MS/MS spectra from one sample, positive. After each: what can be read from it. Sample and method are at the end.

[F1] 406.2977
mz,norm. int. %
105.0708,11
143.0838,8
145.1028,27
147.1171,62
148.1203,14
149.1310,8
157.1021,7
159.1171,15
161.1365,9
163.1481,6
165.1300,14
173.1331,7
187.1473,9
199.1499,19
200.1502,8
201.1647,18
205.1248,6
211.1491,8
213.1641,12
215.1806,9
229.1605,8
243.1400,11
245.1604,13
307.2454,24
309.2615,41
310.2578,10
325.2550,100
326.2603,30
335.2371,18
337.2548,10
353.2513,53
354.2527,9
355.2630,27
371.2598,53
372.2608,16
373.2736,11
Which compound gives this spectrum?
Likely formula C24H36O4 ([M+NH4]+, ion C24H40NO4+). Class: Steroids and steroid derivatives. Observed at 341 s.
Structure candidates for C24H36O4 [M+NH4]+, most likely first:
3,12-Diketocholanic acid, CC(CCC(=O)O)C1CCC2C3CCC4CC(=O)CCC4(C)C3CC(=O)C12C, p=0.45
3,7-Diketocholanic acid, CC(CCC(=O)O)C1CCC2C3C(=O)CC4CC(=O)CCC4(C)C3CCC12C, p=0.07
not listed, p=0.48
Peak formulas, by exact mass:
105.0708: C8H9+
145.1028: C11H13+
147.1171: C11H15+
157.1021: C12H13+
159.1171: C12H15+
163.1481: C12H19+
173.1331: C13H17+
187.1473: C14H19+
199.1499: C15H19+
201.1647: C15H21+
211.1491: C16H19+
213.1641: C16H21+
215.1806: C16H23+
229.1605: C16H21O+
307.2454: C23H31+ (loss of CH9NO4)
325.2550: C23H33O+ (loss of CH7NO3)
335.2371: C24H31O+ (loss of H9NO3)
353.2513: C24H33O2+ (loss of 2 H2O + NH3)
371.2598: C24H35O3+ (loss of H2O + NH3)

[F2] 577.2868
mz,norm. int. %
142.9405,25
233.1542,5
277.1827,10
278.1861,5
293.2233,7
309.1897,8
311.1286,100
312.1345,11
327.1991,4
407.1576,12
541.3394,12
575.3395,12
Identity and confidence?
Unassigned. Observed at 352 s.

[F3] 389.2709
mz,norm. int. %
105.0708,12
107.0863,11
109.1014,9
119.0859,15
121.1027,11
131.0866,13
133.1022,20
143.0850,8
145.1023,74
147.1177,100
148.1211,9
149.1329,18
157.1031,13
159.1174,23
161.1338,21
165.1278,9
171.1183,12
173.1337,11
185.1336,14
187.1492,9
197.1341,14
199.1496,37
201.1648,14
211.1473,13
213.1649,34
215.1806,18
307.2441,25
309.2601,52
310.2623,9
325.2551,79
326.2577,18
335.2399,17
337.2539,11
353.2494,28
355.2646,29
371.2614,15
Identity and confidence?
Composition C24H37O4+; not identified further. Class: Steroids and steroid derivatives. Observed at 340 s.
Peak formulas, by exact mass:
105.0708: C8H9+
107.0863: C8H11+
109.1014: C8H13+
119.0859: C9H11+
121.1027: C9H13+
131.0866: C10H11+
143.0850: C11H11+
145.1023: C11H13+
147.1177: C11H15+
149.1329: C11H17+
159.1174: C12H15+
161.1338: C12H17+
165.1278: C11H17O+
171.1183: C13H15+
173.1337: C13H17+
185.1336: C14H17+
187.1492: C14H19+
197.1341: C15H17+
199.1496: C15H19+
201.1648: C15H21+
211.1473: C16H19+
213.1649: C16H21+
215.1806: C16H23+
307.2441: C23H31+ (loss of CH6O4)
309.2601: C23H33+ (loss of CH4O4)
325.2551: C23H33O+ (loss of CH2O2 + H2O)
335.2399: C24H31O+ (loss of 3 H2O)
353.2494: C24H33O2+ (loss of 2 H2O)
371.2614: C24H35O3+ (loss of H2O)

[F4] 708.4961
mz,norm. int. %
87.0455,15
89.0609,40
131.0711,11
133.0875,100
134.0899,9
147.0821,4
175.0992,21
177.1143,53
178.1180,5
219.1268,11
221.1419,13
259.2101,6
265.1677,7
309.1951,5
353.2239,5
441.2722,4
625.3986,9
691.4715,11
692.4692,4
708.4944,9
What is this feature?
Composition C36H70NO12+; not identified further. Observed at 366 s.
Peak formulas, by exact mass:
87.0455: C4H7O2+
89.0609: C4H9O2+
131.0711: C6H11O3+
147.0821: C10H11O+
441.2722: C20H41O10+
708.4944: precursor

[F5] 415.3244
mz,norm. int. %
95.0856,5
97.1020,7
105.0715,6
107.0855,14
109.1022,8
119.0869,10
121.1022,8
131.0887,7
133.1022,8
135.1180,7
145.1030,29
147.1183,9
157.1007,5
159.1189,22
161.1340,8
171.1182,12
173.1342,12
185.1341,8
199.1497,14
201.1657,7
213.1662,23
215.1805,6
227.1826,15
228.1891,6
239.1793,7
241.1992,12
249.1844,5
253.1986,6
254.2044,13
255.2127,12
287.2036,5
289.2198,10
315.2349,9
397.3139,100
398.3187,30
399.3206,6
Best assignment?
Composition C27H43O3+; not identified further. Class: Steroids and steroid derivatives. Observed at 361 s.
Peak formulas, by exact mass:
95.0856: C7H11+
97.1020: C7H13+
105.0715: C8H9+
107.0855: C8H11+
109.1022: C8H13+
119.0869: C9H11+
121.1022: C9H13+
135.1180: C10H15+
145.1030: C11H13+
147.1183: C11H15+
157.1007: C12H13+
161.1340: C12H17+
171.1182: C13H15+
173.1342: C13H17+
185.1341: C14H17+
199.1497: C15H19+
201.1657: C15H21+
213.1662: C16H21+
215.1805: C16H23+
239.1793: C18H23+
249.1844: C16H25O2+
255.2127: C19H27+
287.2036: C19H27O2+
315.2349: C21H31O2+
397.3139: C27H41O2+ (loss of H2O)

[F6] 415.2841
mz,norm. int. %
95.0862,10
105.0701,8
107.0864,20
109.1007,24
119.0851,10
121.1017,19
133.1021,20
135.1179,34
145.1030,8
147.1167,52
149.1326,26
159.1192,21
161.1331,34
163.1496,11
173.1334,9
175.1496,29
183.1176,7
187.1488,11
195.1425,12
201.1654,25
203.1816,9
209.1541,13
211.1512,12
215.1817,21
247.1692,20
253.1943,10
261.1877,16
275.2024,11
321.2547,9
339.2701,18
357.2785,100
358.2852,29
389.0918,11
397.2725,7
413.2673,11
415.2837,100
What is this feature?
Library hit: ChenoDeoxyCholic acid; C24H40O4; [M+Na]+; CC(CCC(=O)O)C1CCC2C3C(O)CC4CC(O)CCC4(C)C3CCC12C. Could also be Deoxycholic acid (CC(CCC(=O)O)C1CCC2C3CCC4CC(O)CCC4(C)C3CC(O)C12C). Compound class: Lipids and lipid-like molecules > Steroids and steroid derivatives. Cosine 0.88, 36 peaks. Observed at 334 s.
Peak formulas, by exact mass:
95.0862: C7H11+
105.0701: C8H9+
107.0864: C8H11+
109.1007: C8H13+
119.0851: C9H11+
121.1017: C9H13+
135.1179: C10H15+
145.1030: C11H13+
147.1167: C11H15+
149.1326: C11H17+
161.1331: C12H17+
163.1496: C12H19+
173.1334: C13H17+
175.1496: C13H19+
187.1488: C14H19+
201.1654: C15H21+
203.1816: C15H23+
209.1541: C13H21O2+
215.1817: C16H23+
261.1877: C17H25O2+
275.2024: C18H27O2+
397.2725: C24H38NaO3+ (loss of H2O)
415.2837: precursor

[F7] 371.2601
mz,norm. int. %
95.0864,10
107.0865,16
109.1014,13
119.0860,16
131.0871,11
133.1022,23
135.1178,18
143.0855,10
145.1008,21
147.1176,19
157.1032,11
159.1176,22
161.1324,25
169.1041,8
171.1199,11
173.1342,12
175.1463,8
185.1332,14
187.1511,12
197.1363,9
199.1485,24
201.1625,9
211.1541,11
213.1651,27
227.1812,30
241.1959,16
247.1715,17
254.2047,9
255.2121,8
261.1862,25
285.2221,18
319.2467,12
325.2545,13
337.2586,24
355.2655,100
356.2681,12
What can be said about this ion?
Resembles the [M+H-H2O]+ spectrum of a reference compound (CC(C=CC(=O)O)C1CCC2C3C(O)CC4CC(O)CCC4(C)C3CCC12C, m/z 373.2737); the precursor differs by -H2. Ion formula C24H35O3+. The formula is firmer than the structure. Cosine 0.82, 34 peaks. May be an in-source fragment of F1. Observed at 343 s.
Peak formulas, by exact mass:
95.0864: C7H11+
107.0865: C8H11+
109.1014: C8H13+
119.0860: C9H11+
131.0871: C10H11+
135.1178: C10H15+
143.0855: C11H11+
145.1008: C11H13+
147.1176: C11H15+
159.1176: C12H15+
161.1324: C12H17+
173.1342: C13H17+
185.1332: C14H17+
199.1485: C15H19+
213.1651: C16H21+
227.1812: C17H23+
241.1959: C18H25+
247.1715: C16H23O2+
255.2121: C19H27+
261.1862: C17H25O2+

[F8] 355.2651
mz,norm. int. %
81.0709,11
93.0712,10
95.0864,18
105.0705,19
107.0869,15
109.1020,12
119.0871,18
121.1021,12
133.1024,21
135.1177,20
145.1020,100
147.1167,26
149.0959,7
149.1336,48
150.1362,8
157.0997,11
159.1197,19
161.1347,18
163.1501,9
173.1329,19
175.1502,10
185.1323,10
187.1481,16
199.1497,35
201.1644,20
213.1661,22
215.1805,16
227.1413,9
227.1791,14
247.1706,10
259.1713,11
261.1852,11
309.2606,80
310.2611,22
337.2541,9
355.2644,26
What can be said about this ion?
Composition C24H35O2+; not identified further. Class: Steroids and steroid derivatives. May be an in-source fragment. Observed at 337 s.
Peak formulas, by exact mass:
81.0709: C6H9+
93.0712: C7H9+
95.0864: C7H11+
105.0705: C8H9+
107.0869: C8H11+
109.1020: C8H13+
119.0871: C9H11+
121.1021: C9H13+
135.1177: C10H15+
145.1020: C11H13+
147.1167: C11H15+
149.0959: C10H13O+
149.1336: C11H17+
163.1501: C12H19+
173.1329: C13H17+
175.1502: C13H19+
185.1323: C14H17+
187.1481: C14H19+
199.1497: C15H19+
201.1644: C15H21+
213.1661: C16H21+
215.1805: C16H23+
227.1791: C17H23+
247.1706: C16H23O2+
259.1713: C17H23O2+ (loss of C7H12)
261.1852: C17H25O2+ (loss of C7H10)
309.2606: C23H33+ (loss of CH2O2)
337.2541: C24H33O+ (loss of H2O)
355.2644: precursor

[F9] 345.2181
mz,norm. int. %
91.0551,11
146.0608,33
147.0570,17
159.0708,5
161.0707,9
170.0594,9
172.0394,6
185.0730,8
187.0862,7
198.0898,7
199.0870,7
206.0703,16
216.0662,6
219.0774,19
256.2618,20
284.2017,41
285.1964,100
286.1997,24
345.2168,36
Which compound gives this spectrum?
Likely formula C20H28N2O3 ([M+H]+, ion C20H29N2O3+). Observed at 317 s.
Peak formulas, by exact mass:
91.0551: C7H7+
146.0608: C9H8NO+
147.0570: C8H7N2O+
161.0707: C9H9N2O+
170.0594: C11H8NO+
172.0394: C10H6NO2+
185.0730: C11H9N2O+
187.0862: C11H11N2O+
199.0870: C12H11N2O+
216.0662: C12H10NO3+
219.0774: C11H11N2O3+
284.2017: C19H26NO+ (loss of CH3NO2)
285.1964: C18H25N2O+ (loss of C2H4O2)
345.2168: precursor

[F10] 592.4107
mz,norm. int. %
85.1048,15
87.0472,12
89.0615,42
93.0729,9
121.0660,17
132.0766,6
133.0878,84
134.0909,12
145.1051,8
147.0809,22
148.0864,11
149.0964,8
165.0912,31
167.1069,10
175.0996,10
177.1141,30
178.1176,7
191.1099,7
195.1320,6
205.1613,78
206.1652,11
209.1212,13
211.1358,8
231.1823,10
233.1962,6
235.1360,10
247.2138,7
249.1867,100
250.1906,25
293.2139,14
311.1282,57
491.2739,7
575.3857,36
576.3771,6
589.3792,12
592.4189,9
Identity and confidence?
Composition C30H58NO10+; not identified further. Class: Phenol ethers. Observed at 365 s.
Peak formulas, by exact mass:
121.0660: C8H9O+
147.0809: C10H11O+
149.0964: C10H13O+
165.0912: C10H13O2+
167.1069: C10H15O2+
177.1141: C8H17O4+
249.1867: C16H25O2+
293.2139: C18H29O3+
311.1282: C19H19O4+
575.3857: C30H55O10+ (loss of NH3)
576.3771: C29H54NO10+ (loss of CH4)

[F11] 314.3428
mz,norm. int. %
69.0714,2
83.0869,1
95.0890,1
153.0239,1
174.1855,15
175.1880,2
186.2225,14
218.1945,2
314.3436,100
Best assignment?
Composition C20H44NO+; not identified further. Observed at 322 s.
Peak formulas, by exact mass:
69.0714: C5H9+
83.0869: C6H11+
174.1855: C10H24NO+
186.2225: C12H28N+
314.3436: precursor

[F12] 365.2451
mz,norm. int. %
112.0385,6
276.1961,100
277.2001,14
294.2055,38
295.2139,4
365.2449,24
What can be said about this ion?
Likely formula C18H34N2O4 ([M+Na]+, ion C18H34N2NaO4+). Class: Carboxylic acids and derivatives. Observed at 358 s.
Structure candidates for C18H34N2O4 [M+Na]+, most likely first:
CCCCCCCCCCCC(=O)N(C)CC(=O)NC(C)C(=O)O (in silico), p=0.16
not listed, p=0.84

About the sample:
Species: Homo sapiens
Mass spectrometer: maXis
Preparation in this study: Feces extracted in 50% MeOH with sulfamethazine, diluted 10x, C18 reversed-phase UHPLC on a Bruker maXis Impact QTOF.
This injection: extract: 50% methanol; method: C18 RP-UHPLC, Bruker maXis Impact; clinical group: HIV infection with opioid and methamphetamine addiction; material: feces; treatment: with buffer
Data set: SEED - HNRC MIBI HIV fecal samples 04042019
